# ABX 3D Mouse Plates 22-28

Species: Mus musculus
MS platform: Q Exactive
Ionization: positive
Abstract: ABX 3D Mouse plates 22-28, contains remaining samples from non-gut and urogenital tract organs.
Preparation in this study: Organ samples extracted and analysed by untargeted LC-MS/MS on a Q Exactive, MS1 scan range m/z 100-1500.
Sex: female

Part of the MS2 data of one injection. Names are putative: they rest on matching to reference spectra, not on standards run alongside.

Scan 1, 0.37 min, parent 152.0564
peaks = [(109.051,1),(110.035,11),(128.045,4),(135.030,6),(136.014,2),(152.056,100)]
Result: Ion formula C5H6N5O+; adduct and structure open. Class: Imidazopyrimidines. (p = 1.00).
Annotated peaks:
109.051: C4H5N4+ loss of HNCO
110.035: C4H4N3O+ loss of CH2N2
135.030: C5H3N4O+ loss of NH3
152.056: C5H6N5O+ precursor

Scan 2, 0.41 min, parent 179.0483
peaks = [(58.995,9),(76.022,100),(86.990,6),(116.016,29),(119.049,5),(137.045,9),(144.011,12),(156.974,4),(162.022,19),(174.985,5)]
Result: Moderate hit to Cys-gly, NC(CS)C(O)=NCC(=O)O; C5H10N2O3S as [M+H]+. The formula is firmer than the structure. Class: Carboxylic acids and derivatives.
Annotated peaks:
58.995: C2H3S+
76.022: C2H6NS+
86.990: C3H3OS+ loss of C2H8N2O2
116.016: C4H6NOS+ loss of CH5NO2
144.011: C5H6NO2S+ loss of H2O + NH3
162.022: C5H8NO3S+ loss of NH3

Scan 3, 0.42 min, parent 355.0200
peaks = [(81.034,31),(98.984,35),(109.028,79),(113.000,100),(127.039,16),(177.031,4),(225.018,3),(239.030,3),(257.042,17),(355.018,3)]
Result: Ion C7H17O12P2+, likely [M+H]+ of C7H16O12P2; structure open. Class: Organooxygen compounds. (p = 0.99).
Annotated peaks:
81.034: C5H5O+
98.984: H4O4P+
109.028: C6H5O2+
113.000: CH6O4P+
127.039: C6H7O3+
257.042: C7H14O8P+ loss of H3PO4
355.018: C7H17O12P2+ precursor
Structure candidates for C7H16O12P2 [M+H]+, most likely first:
0.11 COP(=O)(O)OC1C(O)C(O)C(O)C(O)C1OP(=O)(O)O (in silico)
0.05 COP(=O)(O)OC1C(O)C(O)C(OP(=O)(O)O)C(O)C1O (in silico)
0.05 COP(=O)(O)OC1C(O)C(O)C(O)C(OP(=O)(O)O)C1O (in silico)
0.79 something else

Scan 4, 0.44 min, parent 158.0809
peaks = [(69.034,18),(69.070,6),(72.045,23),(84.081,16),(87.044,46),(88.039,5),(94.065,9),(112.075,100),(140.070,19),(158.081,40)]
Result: Ion formula C7H12NO3+; adduct and structure open. (p = 0.94).
Annotated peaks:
69.034: C4H5O+ loss of C3H7NO2
69.070: C5H9+ loss of C2H3NO3
72.045: C3H6NO+ loss of C4H6O2
84.081: C5H10N+ loss of C2H2O3
87.044: C4H7O2+ loss of C3H5NO
88.039: C3H6NO2+ loss of C4H6O
94.065: C6H8N+ loss of CH2O2 + H2O
112.075: C6H10NO+ loss of CH2O2
140.070: C7H10NO2+ loss of H2O
158.081: C7H12NO3+ precursor

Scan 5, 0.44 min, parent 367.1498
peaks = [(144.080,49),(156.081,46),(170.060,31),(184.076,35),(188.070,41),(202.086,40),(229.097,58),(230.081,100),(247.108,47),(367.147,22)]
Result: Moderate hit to 1-beta-D-Glucopyranosyl-L-tryptophan, NC(Cc1cn(C2OC(CO)C(O)C(O)C2O)c2ccccc12)C(=O)O; C17H22N2O7 as [M+H]+. The formula is firmer than the structure. (Nucleosides, nucleotides, and analogues > Nucleoside and nucleotide analogues).
Annotated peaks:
144.080: C10H10N+
156.081: C11H10N+
170.060: C11H8NO+
184.076: C12H10NO+
188.070: C11H10NO2+
202.086: C12H12NO2+
229.097: C13H13N2O2+
230.081: C13H12NO3+
367.147: C17H23N2O7+ precursor

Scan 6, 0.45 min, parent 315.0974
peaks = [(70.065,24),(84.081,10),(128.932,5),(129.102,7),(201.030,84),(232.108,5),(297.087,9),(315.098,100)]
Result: Formula only (level 4): C16H14N2O5, [M+H]+.
Annotated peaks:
70.065: C4H8N+
297.087: C16H13N2O4+ loss of H2O
315.098: C16H15N2O5+ precursor

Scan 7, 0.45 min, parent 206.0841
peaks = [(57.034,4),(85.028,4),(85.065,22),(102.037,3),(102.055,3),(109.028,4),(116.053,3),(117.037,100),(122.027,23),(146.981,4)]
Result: Ion C8H16NO3S+, likely [M+H]+ of C8H15NO3S; structure open. Class: Carboxylic acids and derivatives. (p = 0.90).
Annotated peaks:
85.065: C5H9O+
109.028: C6H5O2+ loss of C2H11NOS
117.037: C5H9OS+ loss of C3H7NO2
122.027: C3H8NO2S+ loss of C5H8O
Structure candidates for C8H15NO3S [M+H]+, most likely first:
0.20 CCC(=O)CCSCC(N)C(=O)O (in silico)
0.80 something else

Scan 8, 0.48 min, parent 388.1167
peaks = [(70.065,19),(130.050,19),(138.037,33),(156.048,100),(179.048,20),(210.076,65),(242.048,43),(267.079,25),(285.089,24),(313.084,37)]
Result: Ion C15H22N3O7S+, likely [M+H]+ of C15H21N3O7S; structure open. Class: Carboxylic acids and derivatives. (p = 0.91).
Annotated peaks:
70.065: C4H8N+
130.050: C5H8NO3+
138.037: C7H8NS+
156.048: C7H10NOS+
210.076: C10H12NO4+
242.048: C10H12NO4S+
267.079: C12H15N2O3S+
285.089: C12H17N2O4S+
313.084: C13H17N2O5S+ loss of C2H5NO2

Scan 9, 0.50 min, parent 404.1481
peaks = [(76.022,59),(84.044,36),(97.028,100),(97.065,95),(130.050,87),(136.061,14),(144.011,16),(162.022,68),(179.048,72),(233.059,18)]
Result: Ion C16H26N3O7S+, likely [M+H]+ of C16H25N3O7S; structure open. (p = 0.92).
Annotated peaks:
76.022: C2H6NS+
84.044: C4H6NO+
97.028: C5H5O2+
97.065: C6H9O+
130.050: C5H8NO3+
144.011: C5H6NO2S+
162.022: C5H8NO3S+
233.059: C8H13N2O4S+
Structure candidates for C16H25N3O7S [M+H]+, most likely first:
0.17 CCCC=CC(=O)NC(CCC(=O)NC(CS)C(=O)NCC(=O)O)C(=O)O (in silico)
0.83 something else

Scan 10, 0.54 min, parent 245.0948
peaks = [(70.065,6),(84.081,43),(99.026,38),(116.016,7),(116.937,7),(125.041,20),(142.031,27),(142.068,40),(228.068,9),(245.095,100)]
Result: Ion C10H17N2O3S+, likely [M+H]+ of C10H16N2O3S; structure open. Class: Carboxylic acids and derivatives. (p = 0.86).
Annotated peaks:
70.065: C4H8N+
84.081: C5H10N+
99.026: C5H7S+
116.016: C4H6NOS+
125.041: C7H9S+
142.031: C6H8NOS+
142.068: C7H12NS+
228.068: C10H14NO3S+ loss of NH3
245.095: C10H17N2O3S+ precursor

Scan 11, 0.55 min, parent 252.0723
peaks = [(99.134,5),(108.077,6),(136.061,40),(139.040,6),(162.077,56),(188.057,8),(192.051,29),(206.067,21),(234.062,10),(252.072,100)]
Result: Ion formula C9H10N5O4+; adduct and structure open. Class: Carboxylic acids and derivatives. (p = 1.00).
Annotated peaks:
136.061: C5H6N5+
162.077: C7H8N5+ loss of C2H2O4
188.057: C8H6N5O+ loss of CH2O2 + H2O
192.051: C7H6N5O2+ loss of C2H4O2
206.067: C8H8N5O2+ loss of CH2O2
234.062: C9H8N5O3+ loss of H2O
252.072: C9H10N5O4+ precursor

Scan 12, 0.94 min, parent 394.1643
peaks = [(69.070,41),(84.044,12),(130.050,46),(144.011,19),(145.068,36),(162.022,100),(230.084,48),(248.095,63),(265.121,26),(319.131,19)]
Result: Ion C15H28N3O7S+, likely [M+H]+ of C15H27N3O7S; structure open. Class: Carboxylic acids and derivatives. (p = 0.98).
Annotated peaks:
69.070: C5H9+
84.044: C4H6NO+
130.050: C5H8NO3+
144.011: C5H6NO2S+
145.068: C7H13OS+
162.022: C5H8NO3S+
230.084: C10H16NO3S+
248.095: C10H18NO4S+
265.121: C10H21N2O4S+
319.131: C13H23N2O5S+ loss of C2H5NO2
Structure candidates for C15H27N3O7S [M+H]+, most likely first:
0.28 NC(CCC(=O)NC(CSCCCCCO)C(=O)NCC(=O)O)C(=O)O
0.06 CCCC(O)CSCC(NC(=O)CCC(N)C(=O)O)C(=O)NCC(=O)O
0.04 CC(C)(CCO)SCC(NC(=O)CCC(N)C(=O)O)C(=O)NCC(=O)O
0.62 something else

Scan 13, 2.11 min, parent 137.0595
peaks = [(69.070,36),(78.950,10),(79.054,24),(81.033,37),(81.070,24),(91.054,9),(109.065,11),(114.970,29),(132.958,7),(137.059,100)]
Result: Ion formula C8H9O2+; adduct and structure open. (p = 1.00).
Annotated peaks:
79.054: C6H7+ loss of C2H2O2
81.033: C5H5O+ loss of C3H4O
81.070: C6H9+ loss of C2O2
91.054: C7H7+ loss of CH2O2
109.065: C7H9O+ loss of CO
137.059: C8H9O2+ precursor
Structure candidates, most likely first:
0.12 alpha-Methyl-2-furanacrolein, CC(C=O)=Cc1ccco1 as [M+H]+
0.04 Furfuryl propionate, CCC(=O)OCc1ccco1 as [M+H-H2O]+
0.03 3-(3-Furanyl)-2-methyl-2-propenal, CC(C=O)=Cc1ccoc1 as [M+H]+
0.81 something else

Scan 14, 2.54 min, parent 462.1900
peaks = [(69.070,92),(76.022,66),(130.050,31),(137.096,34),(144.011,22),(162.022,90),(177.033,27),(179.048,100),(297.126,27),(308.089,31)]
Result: Ion C19H32N3O8S+, likely [M+H]+ of C19H31N3O8S; structure open. Class: Carboxylic acids and derivatives. (p = 0.93).
Annotated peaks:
69.070: C5H9+
76.022: C2H6NS+
130.050: C5H8NO3+
137.096: C9H13O+
144.011: C5H6NO2S+
162.022: C5H8NO3S+
297.126: C14H21N2O3S+

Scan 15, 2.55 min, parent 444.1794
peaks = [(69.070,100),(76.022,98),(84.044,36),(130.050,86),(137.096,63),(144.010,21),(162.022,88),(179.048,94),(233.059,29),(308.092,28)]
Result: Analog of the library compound (O=C(O)CNC(=O)C(CS)NC(=O)CCC(NCc1ccccc1O)C(=O)O); mass difference +30.0470, +C2H6. (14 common, 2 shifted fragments) So [M+H]+ of C19H29N3O7S. The formula is firmer than the structure.
Annotated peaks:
76.022: C2H6NS+
84.044: C4H6NO+
130.050: C5H8NO3+
137.096: C9H13O+
144.010: C5H6NO2S+
162.022: C5H8NO3S+
308.092: C10H18N3O6S+

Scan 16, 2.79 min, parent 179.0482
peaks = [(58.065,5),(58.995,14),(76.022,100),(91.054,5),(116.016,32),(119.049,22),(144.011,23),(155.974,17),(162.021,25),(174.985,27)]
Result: C5H10N2O3S, [M+H]+: Cys-gly or an isomer (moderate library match). NC(CS)C(O)=NCC(=O)O. Compound class: Carboxylic acids and derivatives.
Annotated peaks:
58.995: C2H3S+
76.022: C2H6NS+
116.016: C4H6NOS+ loss of CH5NO2
144.011: C5H6NO2S+ loss of H2O + NH3
162.021: C5H8NO3S+ loss of NH3

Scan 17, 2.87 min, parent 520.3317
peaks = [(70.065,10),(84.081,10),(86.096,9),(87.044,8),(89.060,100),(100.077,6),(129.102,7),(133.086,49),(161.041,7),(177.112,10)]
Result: [M+NH4]+ of C22H46O12: undecaethylene glycol, OCCOCCOCCOCCOCCOCCOCCOCCOCCOCCOCCO. Class: Organooxygen compounds. (p = 0.93).
Annotated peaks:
87.044: C4H7O2+
89.060: C4H9O2+
133.086: C6H13O3+
177.112: C8H17O4+
Structure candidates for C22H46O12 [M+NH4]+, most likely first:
0.93 undecaethylene glycol, OCCOCCOCCOCCOCCOCCOCCOCCOCCOCCOCCO
0.07 something else

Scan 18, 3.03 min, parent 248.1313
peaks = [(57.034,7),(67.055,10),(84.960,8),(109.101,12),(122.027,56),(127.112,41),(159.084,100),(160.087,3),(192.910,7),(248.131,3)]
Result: Ion C11H22NO3S+, likely [M+H]+ of C11H21NO3S; structure open. Class: Carboxylic acids and derivatives. (p = 0.99).
Annotated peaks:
57.034: C3H5O+
67.055: C5H7+
109.101: C8H13+
122.027: C3H8NO2S+
127.112: C8H15O+
159.084: C8H15OS+ loss of C3H7NO2
248.131: C11H22NO3S+ precursor
Structure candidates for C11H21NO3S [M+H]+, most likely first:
0.10 CCCCCC(=O)CCSCC(N)C(=O)O (in silico)
0.90 something else

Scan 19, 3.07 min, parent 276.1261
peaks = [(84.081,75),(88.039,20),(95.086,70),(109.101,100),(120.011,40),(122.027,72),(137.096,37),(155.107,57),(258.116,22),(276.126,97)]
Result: Ion formula C12H22NO4S+; adduct and structure open. Class: Carboxylic acids and derivatives. (p = 0.99).
Annotated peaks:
84.081: C5H10N+
88.039: C3H6NO2+
95.086: C7H11+
109.101: C8H13+
120.011: C3H6NO2S+
122.027: C3H8NO2S+
137.096: C9H13O+
155.107: C9H15O2+
258.116: C12H20NO3S+ loss of H2O
276.126: C12H22NO4S+ precursor

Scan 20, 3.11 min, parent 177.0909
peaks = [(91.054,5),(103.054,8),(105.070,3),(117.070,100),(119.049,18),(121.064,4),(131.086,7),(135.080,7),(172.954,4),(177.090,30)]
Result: Ion formula C11H13O2+; adduct and structure open. (p = 1.00).
Annotated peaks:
91.054: C7H7+ loss of C4H6O2
103.054: C8H7+ loss of C3H6O2
117.070: C9H9+ loss of C2H4O2
119.049: C8H7O+ loss of C3H6O
131.086: C10H11+ loss of CH2O2
135.080: C9H11O+ loss of C2H2O
177.090: C11H13O2+ precursor

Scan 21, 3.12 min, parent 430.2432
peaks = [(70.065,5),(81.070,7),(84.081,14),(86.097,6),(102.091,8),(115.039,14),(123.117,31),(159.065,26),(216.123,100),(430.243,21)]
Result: Ion formula C21H36NO8+; adduct and structure open. Class: Carboxylic acids and derivatives. (p = 0.99).
Annotated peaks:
70.065: C4H8N+
81.070: C6H9+
84.081: C5H10N+
86.097: C5H12N+
102.091: C5H12NO+
115.039: C5H7O3+
123.117: C9H15+
159.065: C7H11O4+
216.123: C10H18NO4+
430.243: C21H36NO8+ precursor

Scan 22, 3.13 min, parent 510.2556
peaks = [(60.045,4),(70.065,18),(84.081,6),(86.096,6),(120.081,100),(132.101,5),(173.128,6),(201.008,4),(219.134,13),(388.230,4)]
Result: Ion C23H36N5O8+, likely [M+H]+ of C23H35N5O8; structure open. Class: Polypeptides. (p = 0.97).
Annotated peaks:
60.045: C2H6NO+
70.065: C4H8N+
84.081: C5H10N+
86.096: C5H12N+
120.081: C8H10N+
132.101: C6H14NO2+
173.128: C8H17N2O2+
219.134: C9H19N2O4+

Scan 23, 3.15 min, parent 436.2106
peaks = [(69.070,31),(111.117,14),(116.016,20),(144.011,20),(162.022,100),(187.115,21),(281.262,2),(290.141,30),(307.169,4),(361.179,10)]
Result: Ion C18H34N3O7S+, likely [M+H]+ of C18H33N3O7S; structure open. Class: Carboxylic acids and derivatives. (p = 0.98).
Annotated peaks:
69.070: C5H9+
111.117: C8H15+
116.016: C4H6NOS+
144.011: C5H6NO2S+
162.022: C5H8NO3S+
187.115: C10H19OS+
290.141: C13H24NO4S+
361.179: C16H29N2O5S+ loss of C2H5NO2
Structure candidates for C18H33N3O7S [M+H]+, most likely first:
0.09 NC(CCC(=O)NC(CSCCCCCCCCO)C(=O)NCC(=O)O)C(=O)O (in silico)
0.06 CCCCCC(CCO)SCC(NC(=O)CCC(N)C(=O)O)C(=O)NCC(=O)O (in silico)
0.85 something else

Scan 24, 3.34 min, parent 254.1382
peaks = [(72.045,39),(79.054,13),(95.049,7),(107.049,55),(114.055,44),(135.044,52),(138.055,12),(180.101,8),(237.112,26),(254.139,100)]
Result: Ion formula C13H20NO4+; adduct and structure open. (p = 0.95).
Annotated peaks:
72.045: C3H6NO+
79.054: C6H7+
95.049: C6H7O+
107.049: C7H7O+
114.055: C5H8NO2+
135.044: C8H7O2+
138.055: C7H8NO2+
180.101: C10H14NO2+ loss of C3H6O2
237.112: C13H17O4+ loss of NH3
254.139: C13H20NO4+ precursor

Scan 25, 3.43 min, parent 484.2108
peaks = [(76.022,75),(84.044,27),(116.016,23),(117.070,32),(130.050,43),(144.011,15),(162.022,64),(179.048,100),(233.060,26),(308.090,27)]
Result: Level 3: C22H33N3O7S | [M+H]+ | *NC(CCC(=O)NC(CS)C(=O)NCC(=O)O)C(=O)O with * = one 12:3 acyl chain or isomer.
Annotated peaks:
76.022: C2H6NS+
84.044: C4H6NO+
116.016: C4H6NOS+
117.070: C9H9+
130.050: C5H8NO3+
144.011: C5H6NO2S+
162.022: C5H8NO3S+
308.090: C10H18N3O6S+

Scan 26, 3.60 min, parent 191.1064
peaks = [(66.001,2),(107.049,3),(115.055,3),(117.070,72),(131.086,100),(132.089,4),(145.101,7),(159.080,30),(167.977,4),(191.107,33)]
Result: Ion formula C12H15O2+; adduct and structure open. (p = 1.00).
Annotated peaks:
117.070: C9H9+ loss of C3H6O2
131.086: C10H11+ loss of C2H4O2
145.101: C11H13+ loss of CH2O2
159.080: C11H11O+ loss of CH4O
191.107: C12H15O2+ precursor

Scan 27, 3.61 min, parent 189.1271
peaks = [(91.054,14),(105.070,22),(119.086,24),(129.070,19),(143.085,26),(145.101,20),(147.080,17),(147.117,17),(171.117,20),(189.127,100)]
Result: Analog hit: Dihydrojasmonic Acid | CCCCCC1C(=O)CCC1CC(=O)O | [M+H-2H2O]+ | delta +12.0000 | +C. 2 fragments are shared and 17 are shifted. That gives C13H17O+. The link is tentative.
Annotated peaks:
91.054: C7H7+ loss of C6H10O
105.070: C8H9+ loss of C5H8O
119.086: C9H11+ loss of C4H6O
129.070: C10H9+ loss of C3H8O
143.085: C11H11+ loss of C2H6O
145.101: C11H13+ loss of C2H4O
147.080: C10H11O+ loss of C3H6
147.117: C11H15+ loss of C2H2O
171.117: C13H15+ loss of H2O
189.127: C13H17O+ precursor

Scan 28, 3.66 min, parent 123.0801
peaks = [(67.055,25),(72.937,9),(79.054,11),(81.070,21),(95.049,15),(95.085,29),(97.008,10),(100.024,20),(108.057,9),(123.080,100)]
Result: Ion formula C8H11O+; adduct and structure open. (p = 1.00).
Annotated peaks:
67.055: C5H7+ loss of C3H4O
79.054: C6H7+ loss of C2H4O
81.070: C6H9+ loss of C2H2O
95.049: C6H7O+ loss of C2H4
95.085: C7H11+ loss of CO
108.057: C7H8O+•
123.080: C8H11O+ precursor

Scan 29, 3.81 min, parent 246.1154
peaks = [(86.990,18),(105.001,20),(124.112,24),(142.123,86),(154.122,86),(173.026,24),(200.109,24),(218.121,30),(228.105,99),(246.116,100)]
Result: Ion formula C11H20NO3S+; adduct and structure open. Class: Carboxylic acids and derivatives. (p = 0.98).
Annotated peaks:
86.990: C3H3OS+
105.001: C3H5O2S+
124.112: C8H14N+
142.123: C8H16NO+
154.122: C9H16NO+ loss of C2H4O2S
173.026: C7H9O3S+ loss of C4H11N
200.109: C10H18NOS+ loss of CH2O2
218.121: C10H20NO2S+ loss of CO
228.105: C11H18NO2S+ loss of H2O
246.116: C11H20NO3S+ precursor

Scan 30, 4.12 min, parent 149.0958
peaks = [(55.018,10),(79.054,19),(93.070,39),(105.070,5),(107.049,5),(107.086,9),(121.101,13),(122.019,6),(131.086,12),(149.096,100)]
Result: Ion formula C10H13O+; adduct and structure open. (p = 1.00).
Annotated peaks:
55.018: C3H3O+ loss of C7H10
79.054: C6H7+ loss of C4H6O
93.070: C7H9+ loss of C3H4O
105.070: C8H9+ loss of C2H4O
107.049: C7H7O+ loss of C3H6
107.086: C8H11+ loss of C2H2O
121.101: C9H13+ loss of CO
131.086: C10H11+ loss of H2O
149.096: C10H13O+ precursor
Structure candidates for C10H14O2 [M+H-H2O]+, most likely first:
0.04 4-cyclohexa-1,5-dien-1-ylbutanoic acid, O=C(O)CCCC1=CCCC=C1
0.96 something else
